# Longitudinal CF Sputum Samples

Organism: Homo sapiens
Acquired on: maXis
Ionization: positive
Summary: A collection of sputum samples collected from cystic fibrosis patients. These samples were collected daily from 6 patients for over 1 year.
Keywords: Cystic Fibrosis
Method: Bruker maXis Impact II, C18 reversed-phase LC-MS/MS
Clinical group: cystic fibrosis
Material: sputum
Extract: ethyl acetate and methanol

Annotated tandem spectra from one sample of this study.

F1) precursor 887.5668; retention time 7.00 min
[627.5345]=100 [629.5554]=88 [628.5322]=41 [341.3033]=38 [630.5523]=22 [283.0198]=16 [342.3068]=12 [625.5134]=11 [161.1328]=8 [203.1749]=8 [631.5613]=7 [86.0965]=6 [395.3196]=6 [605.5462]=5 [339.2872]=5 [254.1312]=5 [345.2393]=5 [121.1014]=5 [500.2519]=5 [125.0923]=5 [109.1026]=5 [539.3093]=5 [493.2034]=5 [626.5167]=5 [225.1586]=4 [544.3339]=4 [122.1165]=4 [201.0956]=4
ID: Unknown.

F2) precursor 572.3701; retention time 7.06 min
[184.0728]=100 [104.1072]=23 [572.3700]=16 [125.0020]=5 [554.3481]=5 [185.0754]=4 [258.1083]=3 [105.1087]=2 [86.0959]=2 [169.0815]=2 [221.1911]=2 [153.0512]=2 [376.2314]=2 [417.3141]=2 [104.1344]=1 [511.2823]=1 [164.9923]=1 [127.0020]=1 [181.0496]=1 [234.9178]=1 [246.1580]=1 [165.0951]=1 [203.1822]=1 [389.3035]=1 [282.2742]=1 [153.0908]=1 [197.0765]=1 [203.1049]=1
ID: Fragments are those of a lysophosphatidylcholine. Mass fits LPC 22:4, C30H54NO7P, as [M+H]+.
Annotated peaks: m/z 104.1072 C5H14NO+ | m/z 572.3700 C30H55NO7P+ (precursor)

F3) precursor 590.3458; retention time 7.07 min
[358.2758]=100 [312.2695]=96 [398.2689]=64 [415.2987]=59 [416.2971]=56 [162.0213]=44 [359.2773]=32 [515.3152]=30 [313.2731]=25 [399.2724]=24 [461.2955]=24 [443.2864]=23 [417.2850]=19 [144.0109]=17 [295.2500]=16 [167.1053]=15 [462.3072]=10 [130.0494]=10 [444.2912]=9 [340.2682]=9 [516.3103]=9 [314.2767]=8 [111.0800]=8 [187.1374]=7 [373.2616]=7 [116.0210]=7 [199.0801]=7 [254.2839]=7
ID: Ion C28H52N3O8S+, likely [M+H]+ of C28H51N3O8S; structure open. (p = 0.90).
Annotated peaks: m/z 111.0800 C7H11O+ | m/z 130.0494 C5H8NO3+ | m/z 144.0109 C5H6NO2S+ | m/z 162.0213 C5H8NO3S+ | m/z 167.1053 C10H15O2+ | m/z 199.0801 C6H15O7+ | m/z 254.2839 C17H36N+ | m/z 358.2758 C20H40NO2S+ | m/z 398.2689 C25H36NO3+ (loss of C3H16N2O5S) | m/z 415.2987 C22H43N2O3S+ (loss of C6H9NO5) | m/z 416.2971 C26H42NOS+ (loss of C2H10N2O7) | m/z 417.2850 C25H39NO4+• | m/z 443.2864 C23H41NO7+•

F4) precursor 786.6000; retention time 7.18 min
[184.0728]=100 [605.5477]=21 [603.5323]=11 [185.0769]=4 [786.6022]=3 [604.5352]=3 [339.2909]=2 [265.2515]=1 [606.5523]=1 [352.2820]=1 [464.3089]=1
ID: [M+H]+ of PC 36:2, C44H84NO8P (rule-based lipid annotation).
Annotated peaks: m/z 603.5323 C39H71O4+ (loss of C5H14NO4P) | m/z 605.5477 C39H73O4+ (loss of C5H12NO4P) | m/z 786.6022 C44H85NO8P+ (precursor)

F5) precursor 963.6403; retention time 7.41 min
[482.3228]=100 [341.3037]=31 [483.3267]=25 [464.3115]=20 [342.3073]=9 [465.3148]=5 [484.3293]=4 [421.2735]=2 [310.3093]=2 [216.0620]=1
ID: Composition C46H97N2O14P2+; not identified further. (p = 0.95).
Annotated peaks: m/z 341.3037 C21H41O3+ | m/z 464.3115 C23H47NO6P+ | m/z 482.3228 C23H49NO7P+

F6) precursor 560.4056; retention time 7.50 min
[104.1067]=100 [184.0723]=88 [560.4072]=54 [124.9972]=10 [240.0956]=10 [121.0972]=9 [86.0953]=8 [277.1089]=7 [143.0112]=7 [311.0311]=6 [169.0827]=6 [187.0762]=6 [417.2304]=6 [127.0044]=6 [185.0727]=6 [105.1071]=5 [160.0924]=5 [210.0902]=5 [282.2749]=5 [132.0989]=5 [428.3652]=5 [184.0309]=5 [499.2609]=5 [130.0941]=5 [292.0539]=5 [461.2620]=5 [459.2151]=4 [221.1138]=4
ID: Composition C30H59NO6P+; not identified further. (p = 0.93).
Annotated peaks: m/z 86.0953 C5H12N+ | m/z 104.1067 C5H14NO+ | m/z 210.0902 C14H12NO+ | m/z 560.4072 C30H59NO6P+ (precursor)

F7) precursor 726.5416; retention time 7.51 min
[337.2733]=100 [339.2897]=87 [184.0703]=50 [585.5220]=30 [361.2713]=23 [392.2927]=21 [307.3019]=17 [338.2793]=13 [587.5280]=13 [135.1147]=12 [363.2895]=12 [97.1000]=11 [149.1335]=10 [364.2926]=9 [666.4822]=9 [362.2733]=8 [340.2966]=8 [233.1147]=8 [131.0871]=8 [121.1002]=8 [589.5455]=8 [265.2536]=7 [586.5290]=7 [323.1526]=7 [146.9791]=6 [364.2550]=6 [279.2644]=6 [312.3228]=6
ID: Composition C41H77NO7P+; not identified further. (p = 0.99).
Annotated peaks: m/z 97.1000 C7H13+ | m/z 121.1002 C9H13+ | m/z 337.2733 C21H37O3+ | m/z 339.2897 C24H37N+• | m/z 361.2713 C23H37O3+ | m/z 392.2927 C27H38NO+ | m/z 585.5220 C39H69O3+ (loss of C2H8NO4P) | m/z 586.5290 C35H73NO3P+ (loss of C6H4O4) | m/z 666.4822 C38H69NO6P+ (loss of C3H8O)

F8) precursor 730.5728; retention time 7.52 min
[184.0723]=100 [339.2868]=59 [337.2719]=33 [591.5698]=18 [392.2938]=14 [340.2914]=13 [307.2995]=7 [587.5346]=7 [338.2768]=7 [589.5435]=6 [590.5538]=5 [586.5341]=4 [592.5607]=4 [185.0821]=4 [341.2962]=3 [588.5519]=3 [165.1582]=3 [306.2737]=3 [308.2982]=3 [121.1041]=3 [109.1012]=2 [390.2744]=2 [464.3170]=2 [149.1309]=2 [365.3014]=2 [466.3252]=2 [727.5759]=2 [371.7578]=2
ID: Composition C41H81NO7P+; not identified further. Class: Glycerophospholipids. (p = 1.00).
Annotated peaks: m/z 307.2995 C21H39O+ | m/z 337.2719 C21H37O3+ | m/z 392.2938 C27H38NO+ | m/z 591.5698 C39H75O3+ (loss of C2H6NO4P)

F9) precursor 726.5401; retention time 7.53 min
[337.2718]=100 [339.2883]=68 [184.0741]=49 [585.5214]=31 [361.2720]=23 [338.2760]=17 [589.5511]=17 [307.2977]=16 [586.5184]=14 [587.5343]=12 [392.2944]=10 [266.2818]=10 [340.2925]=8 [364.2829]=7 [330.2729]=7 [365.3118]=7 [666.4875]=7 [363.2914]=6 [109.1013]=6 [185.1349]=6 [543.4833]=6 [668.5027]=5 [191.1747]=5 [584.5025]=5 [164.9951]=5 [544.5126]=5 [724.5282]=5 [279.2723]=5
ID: Composition C41H77NO7P+; not identified further. Class: Glycerophospholipids. (p = 0.99).
Annotated peaks: m/z 109.1013 C8H13+ | m/z 164.9951 C4H6O5P+ | m/z 307.2977 C21H39O+ | m/z 337.2718 C21H37O3+ | m/z 339.2883 C21H39O3+ | m/z 361.2720 C23H37O3+ | m/z 364.2829 C22H38NO3+ | m/z 392.2944 C27H38NO+ | m/z 584.5025 C38H66NO3+ (loss of C3H11O4P) | m/z 585.5214 C39H69O3+ (loss of C2H8NO4P) | m/z 586.5184 C38H68NO3+ (loss of C3H9O4P)

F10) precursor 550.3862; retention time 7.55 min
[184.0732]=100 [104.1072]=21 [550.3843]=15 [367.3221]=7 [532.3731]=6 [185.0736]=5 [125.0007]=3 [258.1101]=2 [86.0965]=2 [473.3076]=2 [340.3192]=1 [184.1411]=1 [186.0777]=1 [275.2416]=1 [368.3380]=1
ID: Fragments are those of a lysophosphatidylcholine. Mass fits LPC 20:1, C28H56NO7P, as [M+H]+. Double-bond position and branching are not determined.
Annotated peaks: m/z 104.1072 C5H14NO+ | m/z 532.3731 C28H55NO6P+ (loss of H2O) | m/z 550.3843 C28H57NO7P+ (precursor)

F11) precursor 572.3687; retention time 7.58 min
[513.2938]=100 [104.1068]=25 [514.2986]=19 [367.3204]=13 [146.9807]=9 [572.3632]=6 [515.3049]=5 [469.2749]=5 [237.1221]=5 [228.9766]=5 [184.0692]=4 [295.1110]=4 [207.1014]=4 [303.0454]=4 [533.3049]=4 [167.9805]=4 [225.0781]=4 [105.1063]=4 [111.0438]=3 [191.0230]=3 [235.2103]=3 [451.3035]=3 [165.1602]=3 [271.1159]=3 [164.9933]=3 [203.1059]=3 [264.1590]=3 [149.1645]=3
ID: Ion C28H56NNaO7P+, likely [M+Na]+ of C28H56NO7P; structure open. (p = 0.95).
Annotated peaks: m/z 104.1068 C5H14NO+ | m/z 146.9807 C2H5NaO4P+ | m/z 207.1014 C12H15O3+ | m/z 367.3204 C23H43O3+ | m/z 513.2938 C25H47NaO7P+ (loss of C3H9N) | m/z 572.3632 C28H56NNaO7P+ (precursor)

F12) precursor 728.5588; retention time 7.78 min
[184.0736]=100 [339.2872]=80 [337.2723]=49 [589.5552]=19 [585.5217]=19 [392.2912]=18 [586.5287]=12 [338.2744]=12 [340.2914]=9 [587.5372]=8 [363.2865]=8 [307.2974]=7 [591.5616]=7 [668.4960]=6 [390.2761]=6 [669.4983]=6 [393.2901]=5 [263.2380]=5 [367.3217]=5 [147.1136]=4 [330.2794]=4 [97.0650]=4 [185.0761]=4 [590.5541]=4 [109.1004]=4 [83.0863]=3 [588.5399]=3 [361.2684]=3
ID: Composition C41H79NO7P+; not identified further. (p = 1.00).
Annotated peaks: m/z 97.0650 C6H9O+ | m/z 337.2723 C21H37O3+ | m/z 339.2872 C21H39O3+ | m/z 390.2761 C20H41NO4P+ | m/z 392.2912 C20H43NO4P+ | m/z 585.5217 C39H69O3+ (loss of C2H10NO4P) | m/z 586.5287 C35H73NO3P+ (loss of C6H6O4) | m/z 587.5372 C39H71O3+ (loss of C2H8NO4P) | m/z 589.5552 C39H73O3+ (loss of C2H6NO4P)
